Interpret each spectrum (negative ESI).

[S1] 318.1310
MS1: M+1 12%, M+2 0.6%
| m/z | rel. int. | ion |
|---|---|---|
| 189.088 | 100 | C7H13N2O4- |
| 128.036 | 64 | C5H6NO3- |
| 128.072 | 21 | C6H10NO2- |
| 300.121 | 20 | C12H18N3O6- loss of H2O |
| 171.078 | 11 | C7H11N2O3- |
| 145.099 | 9 | C6H13N2O2- |
| 256.131 | 7 | C11H18N3O4- loss of CH2O3 |
| 127.052 | 6 | C5H7N2O2- |
| 282.109 | 6 | C12H16N3O5- loss of 2 H2O |
| 318.131 | 6 | C12H20N3O7- precursor |
Which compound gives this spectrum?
Ion formula C12H20N3O7-; adduct and structure open. Retention time: 13.9 min. Collision energy 77.

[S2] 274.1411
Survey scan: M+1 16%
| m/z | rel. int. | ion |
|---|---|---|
| 145.098 | 100 | C6H13N2O2- |
| 128.036 | 57 | C5H6NO3- |
| 177.903 | 45 |  |
| 230.151 | 35 | C10H20N3O3- loss of CO2 |
| 116.929 | 24 |  |
Identity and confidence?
Ion formula C11H20N3O5-; adduct and structure open. Retention time: 13.9 min. Collision energy 77.

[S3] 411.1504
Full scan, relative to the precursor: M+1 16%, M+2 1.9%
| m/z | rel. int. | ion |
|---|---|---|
| 211.070 | 100 | C7H12N2NaO4- |
| 411.150 | 25 | C15H24N4NaO8- precursor |
| 181.061 | 5 |  |
| 163.049 | 4 |  |
| 194.044 | 3 |  |
| 393.140 | 3 |  |
Best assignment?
Ion formula C15H24N4NaO8-; adduct and structure open. This ion alone may not settle the call. Retention time: 14.0 min. Collision energy 77.

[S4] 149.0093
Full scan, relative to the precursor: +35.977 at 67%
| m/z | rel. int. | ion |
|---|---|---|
| 87.009 | 100 | C3H3O3- loss of CH2O3 |
| 149.010 | 88 | C4H5O6- precursor |
| 72.993 | 54 | C2HO3- loss of C2H4O3 |
| 59.014 | 36 | C2H3O2- acetate or sugar cross-ring ion |
| 43.019 | 30 | C2H3O- |
Identity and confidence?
Best structure, with high confidence: Tartaric acid, O=C(O)C(O)C(O)C(=O)O (C4H6O6, [M-H]-). Likely class: Organooxygen compounds. Retention time: 14.0 min. Collision energy 77.
Structure candidates for C4H6O6 [M-H]-, most likely first: 91% Tartaric acid, O=C(O)C(O)C(O)C(=O)O; 9% none of these

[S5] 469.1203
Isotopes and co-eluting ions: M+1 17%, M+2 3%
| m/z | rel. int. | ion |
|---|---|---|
| 125.025 | 100 | C6H5O3- |
| 99.045 | 32 | C5H7O2- |
| 187.025 | 32 | C7H7O6- |
| 143.035 | 16 | C6H7O4- |
| 85.030 | 6 | C4H5O2- |
| 113.025 | 5 | C5H5O3- |
| 81.035 | 4 | C5H5O- |
| 131.035 | 2 |  |
| 115.040 | 2 |  |
Annotation?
Ion formula probably C17H25O15-. Likely class: Organooxygen compounds. Retention time: 14.0 min. Collision energy 77.

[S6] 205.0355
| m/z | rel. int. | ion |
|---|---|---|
| 125.025 | 100 | C6H5O3- loss of CH4O4 |
| 101.025 | 65 | C4H5O3- |
| 87.009 | 54 | C3H3O3- |
| 80.034 | 34 |  |
| 82.968 | 34 |  |
| 47.066 | 31 |  |
Identity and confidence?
Likely formula C7H10O7 ([M-H]-, ion C7H9O7-). Retention time: 14.0 min. Collision energy 77.
Structure candidates for C7H10O7 [M-H]-, most likely first: 29% Homocitric acid, O=C(O)CCC(O)(CC(=O)O)C(=O)O; 15% 3-(carboxymethyl)-3-hydroxypentanedioic acid, O=C(O)CC(O)(CC(=O)O)CC(=O)O; 9% 2-methylcitrate, CC(C(=O)O)C(O)(CC(=O)O)C(=O)O; 47% none of these

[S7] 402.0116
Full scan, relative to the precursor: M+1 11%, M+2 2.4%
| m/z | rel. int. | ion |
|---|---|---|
| 78.959 | 100 | O3P- metaphosphate |
| 158.926 | 21 |  |
| 110.036 | 5 | C4H4N3O- from *n1ccc(=N)nc1O |
| 402.014 | 4 | C9H14N3O11P2- precursor |
| 384.001 | 4 |  |
| 272.956 | 2 |  |
What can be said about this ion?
Putatively Cytidine 5'-diphosphate (C9H15N3O11P2, [M-H]-): N=c1ccn(C2OC(COP(=O)(O)OP(=O)(O)O)C(O)C2O)c(O)n1. (Nucleosides, nucleotides, and analogues / Pyrimidine nucleotides). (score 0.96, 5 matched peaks). Retention time: 14.1 min. Collision energy 77.

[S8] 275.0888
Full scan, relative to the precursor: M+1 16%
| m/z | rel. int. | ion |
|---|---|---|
| 128.036 | 100 | C5H6NO3- |
| 116.929 | 44 |  |
| 146.046 | 43 | C5H8NO4- |
| 118.927 | 30 |  |
| 139.154 | 26 |  |
| 94.130 | 25 |  |
Identity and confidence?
Ion formula C10H15N2O7-; adduct and structure open. Likely class: Carboxylic acids and derivatives. Retention time: 14.2 min. Collision energy 77.

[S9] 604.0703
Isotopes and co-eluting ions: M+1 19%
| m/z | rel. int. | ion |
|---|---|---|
| 78.959 | 100 | O3P- |
| 158.926 | 23 |  |
| 424.008 | 13 | C10H12N5O10P2- |
| 150.043 | 11 | C5H4N5O- |
| 344.040 | 10 |  |
| 442.020 | 8 |  |
| 96.970 | 7 | H2O4P- |
| 604.075 | 6 | C16H24N5O16P2- precursor |
| 362.052 | 5 | C8H18N3O9P2- |
| 573.708 | 5 |  |
Best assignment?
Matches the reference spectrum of Guanosine diphosphate mannose. Formula C16H25N5O16P2, ion [M-H]-, structure N=c1nc(O)c2ncn(C3OC(COP(=O)(O)OP(=O)(O)OC4OC(CO)C(O)C(O)C4O)C(O)C3O)c2[nH]1. A positional isomer or stereoisomer could give the same spectrum. Class: Nucleosides, nucleotides, and analogues / Purine nucleotides. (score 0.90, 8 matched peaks). Retention time: 14.2 min. Collision energy 77.

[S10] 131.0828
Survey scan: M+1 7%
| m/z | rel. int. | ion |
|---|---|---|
| 131.083 | 100 | C5H11N2O2- precursor |
| 87.045 | 39 | C4H7O2- loss of CH4N2 |
| 107.952 | 8 |  |
| 74.910 | 8 |  |
Identity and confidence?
Ion formula C5H11N2O2-; adduct and structure open. Possibly formed in the source. Retention time: 14.3 min. Collision energy 77.

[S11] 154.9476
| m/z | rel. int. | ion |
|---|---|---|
| 154.948 | 100 | C2H3O4S2- precursor |
| 76.970 | 24 | CHO2S- loss of CH2O2S |
| 54.911 | 12 |  |
| 125.990 | 10 |  |
Identity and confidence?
Ion formula C2H3O4S2-; adduct and structure open. This ion alone may not settle the call. Retention time: 14.3 min. Collision energy 77.

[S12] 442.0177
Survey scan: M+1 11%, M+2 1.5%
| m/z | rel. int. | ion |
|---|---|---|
| 78.959 | 100 | O3P- metaphosphate |
| 158.926 | 33 |  |
| 150.043 | 18 | C5H4N5O- from *n1cnc2c(=O)nc(N)[nH]c21 |
| 344.042 | 10 |  |
| 424.009 | 7 |  |
| 442.016 | 3 | C10H14N5O11P2- precursor |
| 148.826 | 2 |  |
What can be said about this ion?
Level 2: Guanosine diphosphate | C10H15N5O11P2 | [M-H]- | Nc1nc(=O)c2ncn(C3OC(COP(=O)(O)OP(=O)(O)O)C(O)C3O)c2[nH]1 No standard was run, so an isomer is possible. Class: Purine nucleotides. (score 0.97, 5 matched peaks). Retention time: 14.6 min. Collision energy 77.

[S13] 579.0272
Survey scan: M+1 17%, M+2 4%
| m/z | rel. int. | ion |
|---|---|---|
| 78.959 | 100 | O3P- |
| 158.926 | 29 |  |
| 402.995 | 19 | C9H13N2O12P2- |
| 111.020 | 12 | C4H3N2O2- |
| 323.029 | 9 | C9H12N2O9P- |
| 96.970 | 8 | H2O4P- |
| 384.985 | 6 | C9H11N2O11P2- |
| 272.957 | 5 | C5H7O9P2- |
| 254.991 | 4 | C6H8O9P- |
| 305.019 | 4 |  |
What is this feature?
[M-H]-, C15H22N2O18P2, O=C(O)C1OC(OP(=O)(O)OP(=O)(O)OCC2OC(n3ccc(O)nc3=O)C(O)C2O)C(O)C(O)C1O, Uridine 5'-diphosphoglucuronic acid [level 2] Regioisomers cannot be ruled out by MS2. Class: Pyrimidine nucleotides. Retention time: 14.8 min. Collision energy 77.

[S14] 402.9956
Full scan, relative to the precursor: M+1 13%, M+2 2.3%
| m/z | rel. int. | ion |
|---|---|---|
| 78.959 | 100 | O3P- |
| 158.926 | 43 |  |
| 111.020 | 18 | C4H3N2O2- |
| 92.035 | 9 | C2H6NO3- |
| 89.861 | 8 |  |
Identity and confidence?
[M-H]- of C9H14N2O12P2: Uridine 5'-diphosphate, O=c1ccn(C2OC(COP(=O)(O)OP(=O)(O)O)C(O)C2O)c(=O)[nH]1, or an isomer much like it. Likely class: Pyrimidine nucleotides. Retention time: 14.8 min. Collision energy 77.
Structure candidates for C9H14N2O12P2 [M-H]-, most likely first: 44% Uridine 5'-diphosphate, O=c1ccn(C2OC(COP(=O)(O)OP(=O)(O)O)C(O)C2O)c(=O)[nH]1; 56% none of these

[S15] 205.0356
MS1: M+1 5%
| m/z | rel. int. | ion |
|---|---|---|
| 125.024 | 100 | C6H5O3- loss of CH4O4 |
| 101.024 | 49 | C4H5O3- |
| 99.046 | 34 | C5H7O2- |
| 145.015 | 34 | C5H5O5- loss of C2H4O2 |
| 87.009 | 30 | C3H3O3- |
| 200.849 | 20 |  |
Which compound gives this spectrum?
Ion formula C7H9O7-; adduct and structure open. Retention time: 15.1 min. Collision energy 77.

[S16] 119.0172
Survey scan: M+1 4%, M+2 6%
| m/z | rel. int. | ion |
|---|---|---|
| 119.017 | 100 | C4H7O2S- precursor |
| 76.970 | 76 | CHO2S- loss of C3H6 |
| 60.975 | 16 | CHOS- loss of C3H6O |
| 101.007 | 9 | C4H5OS- loss of H2O |
| 59.968 | 8 |  |
| 81.109 | 5 |  |
Best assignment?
Ion formula probably C4H7O2S-. Likely class: Sulfonyls. Retention time: 15.2 min. Collision energy 77.

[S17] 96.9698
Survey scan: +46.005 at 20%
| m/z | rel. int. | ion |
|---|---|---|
| 78.959 | 100 | O3P- loss of H2O |
| 96.970 | 33 | H2O4P- precursor |
| 79.958 | 11 |  |
| 70.097 | 6 |  |
Best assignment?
Ion formula H2O4P-; adduct and structure open. Possibly formed in the source. Retention time: 15.5 min. Collision energy 77.

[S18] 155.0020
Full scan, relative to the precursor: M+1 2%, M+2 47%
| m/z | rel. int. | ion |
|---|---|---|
| 76.970 | 100 | CHO2S- loss of C2H6O3 |
| 59.014 | 54 | C2H3O2- loss of CH4O3S |
| 128.927 | 42 |  |
| 43.914 | 39 |  |
| 118.019 | 35 |  |
What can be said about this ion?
Ion formula C3H7O5S-; adduct and structure open. Retention time: 16.1 min. Collision energy 77.
Structure candidates for C3H8O5S [M-H]-, most likely first: 8% methyl 2,2-dihydroxyethanesulfonate, COS(=O)(=O)CC(O)O; 4% 2-hydroxypropan-2-yl hydrogen sulfate, CC(C)(O)OS(=O)(=O)O; 88% none of these

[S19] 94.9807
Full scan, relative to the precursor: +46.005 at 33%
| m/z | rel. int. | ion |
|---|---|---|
| 76.970 | 100 | CHO2S- loss of H2O |
| 94.981 | 52 | CH3O3S- precursor |
| 66.028 | 6 |  |
| 78.937 | 5 |  |
What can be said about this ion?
Ion formula CH3O3S-; adduct and structure open. Retention time: 17.4 min. Collision energy 77.
Structure candidates for CH4O3S [M-H]-, most likely first: 28% Methanesulfonic acid, CS(=O)(=O)O; 4% C=S(=O)(O)O; 68% none of these

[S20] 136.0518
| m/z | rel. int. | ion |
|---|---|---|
| 136.052 | 100 | C6H6N3O- precursor |
| 41.999 | 57 | CNO- loss of C5H6N2 |
| 109.041 | 54 | C5H5N2O- loss of HCN |
| 67.030 | 50 | C3H3N2- loss of C3H3NO |
| 96.033 | 37 | C4H4N2O-• |
| 81.046 | 31 | C4H5N2- loss of C2HNO |
| 108.056 | 25 | C5H6N3- loss of CO |
Which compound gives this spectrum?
Ion formula C6H6N3O-; adduct and structure open. Retention time: 19.0 min. Collision energy 77.

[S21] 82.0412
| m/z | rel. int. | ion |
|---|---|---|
| 82.041 | 100 | C3H4N3- precursor |
| 41.015 | 94 |  |
| 40.019 | 43 | C2H2N- loss of CH2N2 |
| 63.947 | 11 |  |
Identity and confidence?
Ion formula C3H4N3-; adduct and structure open. Retention time: 19.3 min. Collision energy 77.

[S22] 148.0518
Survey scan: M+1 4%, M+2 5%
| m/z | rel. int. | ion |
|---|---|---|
| 65.015 | 100 | C3HN2- loss of C4H5NO |
| 106.041 | 61 | C5H4N3- loss of C2H2O |
| 148.052 | 59 | C7H6N3O- precursor |
| 82.041 | 54 | C3H4N3- loss of C4H2O |
| 41.999 | 47 | CNO- |
| 103.957 | 43 |  |
| 45.966 | 31 |  |
What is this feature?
Likely formula C7H7N3O ([M-H]-, ion C7H6N3O-). Retention time: 19.4 min. Collision energy 77.
Structure candidates for C7H7N3O [M-H]-, most likely first: 10% 5-methyl-1H-pyrazolo[1,5-a]pyrimidin-7-one, Cc1cc(=O)n2[nH]ccc2n1; 3% 4-amino-6-methyl-2-oxo-1H-pyridine-3-carbonitrile, Cc1cc(N)c(C#N)c(=O)[nH]1; 87% none of these

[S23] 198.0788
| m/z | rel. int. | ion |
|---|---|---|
| 171.068 | 100 | C9H7N4- loss of HCN |
| 65.015 | 49 | C3HN2- |
| 198.080 | 38 | C10H8N5- precursor |
| 179.984 | 36 |  |
| 156.057 | 36 | C9H6N3- loss of CH2N2 |
| 157.052 | 27 | C8H5N4- loss of C2H3N |
| 89.014 | 26 |  |
| 53.084 | 25 |  |
| 107.036 | 24 | C4H3N4- loss of C6H5N |
| 158.969 | 24 |  |
What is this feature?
Likely formula C10H9N5 ([M-H]-, ion C10H8N5-). Retention time: 19.5 min. Collision energy 77.

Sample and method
MS platform: Thermo Orbitrap Exploris 240
Sample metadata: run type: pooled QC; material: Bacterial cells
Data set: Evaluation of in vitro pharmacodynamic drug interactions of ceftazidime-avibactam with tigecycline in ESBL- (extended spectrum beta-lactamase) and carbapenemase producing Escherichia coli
